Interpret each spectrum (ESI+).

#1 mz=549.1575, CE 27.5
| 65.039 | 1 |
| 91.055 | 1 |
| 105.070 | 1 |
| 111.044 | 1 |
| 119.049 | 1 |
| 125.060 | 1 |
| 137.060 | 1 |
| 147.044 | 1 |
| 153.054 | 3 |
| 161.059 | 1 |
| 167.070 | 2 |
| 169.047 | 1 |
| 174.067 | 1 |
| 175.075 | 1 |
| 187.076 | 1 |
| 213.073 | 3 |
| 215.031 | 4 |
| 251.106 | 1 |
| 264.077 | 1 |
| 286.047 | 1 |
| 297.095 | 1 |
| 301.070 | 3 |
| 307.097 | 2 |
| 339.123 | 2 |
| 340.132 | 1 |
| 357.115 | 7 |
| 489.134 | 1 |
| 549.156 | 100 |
Composition C24H30NaO13+; not identified further.
Assigned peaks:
549.156: precursor
357.115: C14H22NaO9+
339.123: C20H19O5+
297.095: C12H18NaO7+
286.047: C15H10O6+•
251.106: C17H15O2+
215.031: C10H8NaO4+
213.073: C8H14NaO5+
187.076: C12H11O2+
175.075: C11H11O2+
169.047: C6H10NaO4+
167.070: C9H11O3+
161.059: C10H9O2+
153.054: C8H9O3+
147.044: C9H7O2+
137.060: C8H9O2+
125.060: C7H9O2+
119.049: C8H7O+
111.044: C6H7O2+
105.070: C8H9+
91.055: C7H7+
65.039: C5H5+

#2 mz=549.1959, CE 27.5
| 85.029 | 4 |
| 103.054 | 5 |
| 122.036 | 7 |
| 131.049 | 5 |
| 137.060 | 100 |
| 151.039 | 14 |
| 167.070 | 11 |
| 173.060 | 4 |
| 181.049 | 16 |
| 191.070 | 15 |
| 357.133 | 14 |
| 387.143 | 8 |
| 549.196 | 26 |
Composition C27H33O12+; not identified further. Likely class: Lignan glycosides.
Assigned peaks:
549.196: precursor
387.143: C21H23O7+
357.133: C20H21O6+
191.070: C11H11O3+
181.049: C9H9O4+
173.060: C11H9O2+
167.070: C9H11O3+
151.039: C8H7O3+
137.060: C8H9O2+
131.049: C9H7O+
103.054: C8H7+
85.029: C4H5O2+

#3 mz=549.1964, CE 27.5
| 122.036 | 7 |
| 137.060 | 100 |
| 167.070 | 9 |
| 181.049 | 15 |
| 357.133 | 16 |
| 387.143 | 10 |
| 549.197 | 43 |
Composition C27H33O12+; not identified further. Likely class: Lignan glycosides.
Assigned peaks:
549.197: precursor
387.143: C21H23O7+
357.133: C20H21O6+
181.049: C9H9O4+
167.070: C9H11O3+
137.060: C8H9O2+

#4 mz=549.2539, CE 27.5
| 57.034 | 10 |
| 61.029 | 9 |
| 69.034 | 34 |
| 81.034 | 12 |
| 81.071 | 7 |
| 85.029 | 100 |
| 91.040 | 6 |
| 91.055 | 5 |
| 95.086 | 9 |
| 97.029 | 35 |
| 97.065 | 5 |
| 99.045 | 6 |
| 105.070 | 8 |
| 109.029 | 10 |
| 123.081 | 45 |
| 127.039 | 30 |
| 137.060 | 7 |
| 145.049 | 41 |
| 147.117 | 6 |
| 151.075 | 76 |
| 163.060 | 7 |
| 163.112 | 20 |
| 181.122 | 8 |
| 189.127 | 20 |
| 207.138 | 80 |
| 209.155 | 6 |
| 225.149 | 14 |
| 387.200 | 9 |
Composition C25H41O13+; not identified further.
Assigned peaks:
387.200: C19H31O8+
225.149: C13H21O3+
209.155: C13H21O2+
207.138: C13H19O2+
189.127: C13H17O+
181.122: C11H17O2+
163.112: C11H15O+
163.060: C6H11O5+
151.075: C9H11O2+
147.117: C11H15+
145.049: C6H9O4+
137.060: C8H9O2+
127.039: C6H7O3+
123.081: C8H11O+
109.029: C6H5O2+
105.070: C8H9+
99.045: C5H7O2+
97.065: C6H9O+
97.029: C5H5O2+
95.086: C7H11+
91.055: C7H7+
91.040: C3H7O3+
85.029: C4H5O2+
81.071: C6H9+
81.034: C5H5O+
69.034: C4H5O+
61.029: C2H5O2+
57.034: C3H5O+

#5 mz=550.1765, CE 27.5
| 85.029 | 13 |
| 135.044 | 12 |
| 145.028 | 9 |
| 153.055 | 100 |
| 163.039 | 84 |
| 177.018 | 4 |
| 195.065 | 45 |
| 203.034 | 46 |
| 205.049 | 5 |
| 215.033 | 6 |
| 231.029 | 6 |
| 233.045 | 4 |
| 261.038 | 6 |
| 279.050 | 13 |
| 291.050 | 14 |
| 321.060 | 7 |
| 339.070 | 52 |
Composition C22H32NO15+; not identified further.
Assigned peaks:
339.070: C15H15O9+
291.050: C14H11O7+
279.050: C13H11O7+
233.045: C12H9O5+
231.029: C12H7O5+
215.033: C12H7O4+
205.049: C11H9O4+
203.034: C11H7O4+
195.065: C10H11O4+
177.018: C9H5O4+
163.039: C9H7O3+
153.055: C8H9O3+
145.028: C9H5O2+
135.044: C8H7O2+
85.029: C4H5O2+

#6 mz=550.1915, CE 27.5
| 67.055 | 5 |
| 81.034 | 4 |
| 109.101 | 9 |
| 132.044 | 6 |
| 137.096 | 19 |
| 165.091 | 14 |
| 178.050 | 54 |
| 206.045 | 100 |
Ion C26H32NO12+, likely [M+H]+ of C26H31NO12; structure open.
Assigned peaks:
206.045: C10H8NO4+
178.050: C9H8NO3+
165.091: C10H13O2+
137.096: C9H13O+
132.044: C8H6NO+
109.101: C8H13+
81.034: C5H5O+
67.055: C5H7+

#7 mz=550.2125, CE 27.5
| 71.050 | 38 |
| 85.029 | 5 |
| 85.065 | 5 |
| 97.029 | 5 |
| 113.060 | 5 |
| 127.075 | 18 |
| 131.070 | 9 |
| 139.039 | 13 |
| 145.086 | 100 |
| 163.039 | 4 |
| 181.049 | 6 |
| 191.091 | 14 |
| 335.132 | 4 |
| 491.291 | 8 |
Best ion formula, uncertain: C23H36NO14+.
Assigned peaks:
191.091: C8H15O5+
181.049: C9H9O4+
163.039: C9H7O3+
145.086: C7H13O3+
139.039: C7H7O3+
131.070: C6H11O3+
127.075: C7H11O2+
113.060: C6H9O2+
97.029: C5H5O2+
85.065: C5H9O+
85.029: C4H5O2+
71.050: C4H7O+

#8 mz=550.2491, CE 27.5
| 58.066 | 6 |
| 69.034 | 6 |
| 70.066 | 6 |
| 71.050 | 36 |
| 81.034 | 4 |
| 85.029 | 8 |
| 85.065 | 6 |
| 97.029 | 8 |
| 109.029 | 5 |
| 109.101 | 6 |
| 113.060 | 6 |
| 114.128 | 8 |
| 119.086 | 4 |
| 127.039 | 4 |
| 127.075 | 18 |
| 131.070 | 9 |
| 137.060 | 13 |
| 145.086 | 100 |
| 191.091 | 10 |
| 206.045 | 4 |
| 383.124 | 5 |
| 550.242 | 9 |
Best ion formula, uncertain: C24H40NO13+.
Assigned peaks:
206.045: C10H8NO4+
191.091: C8H15O5+
145.086: C7H13O3+
137.060: C8H9O2+
131.070: C6H11O3+
127.075: C7H11O2+
127.039: C6H7O3+
119.086: C9H11+
114.128: C7H16N+
113.060: C6H9O2+
109.101: C8H13+
109.029: C6H5O2+
97.029: C5H5O2+
85.065: C5H9O+
85.029: C4H5O2+
81.034: C5H5O+
71.050: C4H7O+
70.066: C4H8N+
69.034: C4H5O+
58.066: C3H8N+

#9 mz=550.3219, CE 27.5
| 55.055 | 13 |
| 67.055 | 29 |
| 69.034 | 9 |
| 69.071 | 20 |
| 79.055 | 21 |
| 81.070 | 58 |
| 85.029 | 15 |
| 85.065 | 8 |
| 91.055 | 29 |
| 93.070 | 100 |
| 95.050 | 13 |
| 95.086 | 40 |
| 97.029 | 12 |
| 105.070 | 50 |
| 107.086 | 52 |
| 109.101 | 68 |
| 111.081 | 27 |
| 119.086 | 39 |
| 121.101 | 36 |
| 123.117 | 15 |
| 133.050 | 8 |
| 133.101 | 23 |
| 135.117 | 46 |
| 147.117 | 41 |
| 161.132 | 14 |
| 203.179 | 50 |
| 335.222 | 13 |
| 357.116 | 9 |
Ion C26H48NO11+, likely [M+NH4]+ of C26H44O11; structure open.
Assigned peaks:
203.179: C15H23+
161.132: C12H17+
147.117: C11H15+
135.117: C10H15+
133.101: C10H13+
133.050: C5H9O4+
123.117: C9H15+
121.101: C9H13+
119.086: C9H11+
111.081: C7H11O+
109.101: C8H13+
107.086: C8H11+
105.070: C8H9+
97.029: C5H5O2+
95.086: C7H11+
95.050: C6H7O+
93.070: C7H9+
91.055: C7H7+
85.065: C5H9O+
85.029: C4H5O2+
81.070: C6H9+
79.055: C6H7+
69.071: C5H9+
69.034: C4H5O+
67.055: C5H7+
55.055: C4H7+

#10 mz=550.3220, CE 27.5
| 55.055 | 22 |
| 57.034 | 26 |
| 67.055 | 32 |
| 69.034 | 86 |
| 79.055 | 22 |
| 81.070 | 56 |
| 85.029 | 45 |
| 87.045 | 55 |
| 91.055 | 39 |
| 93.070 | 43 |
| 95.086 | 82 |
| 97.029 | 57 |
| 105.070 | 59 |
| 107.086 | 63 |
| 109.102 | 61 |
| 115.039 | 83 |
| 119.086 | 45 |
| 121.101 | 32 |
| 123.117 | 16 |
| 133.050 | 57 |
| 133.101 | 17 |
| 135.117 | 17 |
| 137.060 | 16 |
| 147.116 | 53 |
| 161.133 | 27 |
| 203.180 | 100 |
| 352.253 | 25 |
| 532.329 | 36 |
Ion C26H48NO11+, likely [M+NH4]+ of C26H44O11; structure open. Likely class: Prenol lipids.
Assigned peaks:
203.180: C15H23+
161.133: C12H17+
147.116: C11H15+
137.060: C8H9O2+
135.117: C10H15+
133.101: C10H13+
133.050: C5H9O4+
123.117: C9H15+
121.101: C9H13+
119.086: C9H11+
115.039: C5H7O3+
109.102: C8H13+
107.086: C8H11+
105.070: C8H9+
97.029: C5H5O2+
95.086: C7H11+
93.070: C7H9+
91.055: C7H7+
87.045: C4H7O2+
85.029: C4H5O2+
81.070: C6H9+
79.055: C6H7+
69.034: C4H5O+
67.055: C5H7+
57.034: C3H5O+
55.055: C4H7+

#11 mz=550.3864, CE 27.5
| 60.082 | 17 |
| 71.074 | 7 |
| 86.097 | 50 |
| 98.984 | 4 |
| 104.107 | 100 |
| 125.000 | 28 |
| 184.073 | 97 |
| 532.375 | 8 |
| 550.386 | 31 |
Lipid: LPC 20:1 (C28H56NO7P, [M+H]+). Double-bond position and branching are not determined.
Assigned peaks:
550.386: precursor
532.375: C28H55NO6P+ loss of H2O
184.073: C5H15NO4P+
125.000: C2H6O4P+
104.107: C5H14NO+
98.984: H4O4P+
86.097: C5H12N+
60.082: C3H10N+

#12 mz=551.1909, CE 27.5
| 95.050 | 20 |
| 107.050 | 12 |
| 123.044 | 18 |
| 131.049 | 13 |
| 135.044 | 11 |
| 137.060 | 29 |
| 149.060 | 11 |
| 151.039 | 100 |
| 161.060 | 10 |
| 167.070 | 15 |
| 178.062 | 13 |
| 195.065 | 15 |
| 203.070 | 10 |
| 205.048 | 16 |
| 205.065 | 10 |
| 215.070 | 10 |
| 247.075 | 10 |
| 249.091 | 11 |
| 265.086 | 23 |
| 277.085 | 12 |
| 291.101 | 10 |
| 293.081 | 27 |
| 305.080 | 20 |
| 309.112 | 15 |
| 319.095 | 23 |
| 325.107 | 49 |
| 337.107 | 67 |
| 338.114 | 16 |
Composition C30H31O10+; not identified further.
Assigned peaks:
338.114: C20H18O5+•
337.107: C20H17O5+
325.107: C19H17O5+
309.112: C19H17O4+
305.080: C19H13O4+
293.081: C18H13O4+
291.101: C19H15O3+
277.085: C18H13O3+
265.086: C17H13O3+
249.091: C17H13O2+
247.075: C17H11O2+
215.070: C13H11O3+
205.065: C15H9O+
203.070: C12H11O3+
195.065: C10H11O4+
178.062: C10H10O3+•
167.070: C9H11O3+
161.060: C10H9O2+
151.039: C8H7O3+
149.060: C9H9O2+
137.060: C8H9O2+
135.044: C8H7O2+
131.049: C9H7O+
123.044: C7H7O2+
107.050: C7H7O+
95.050: C6H7O+

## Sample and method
Study organism: Clematis chinensis
Mass spectrometer: Q Exactive
Dataset: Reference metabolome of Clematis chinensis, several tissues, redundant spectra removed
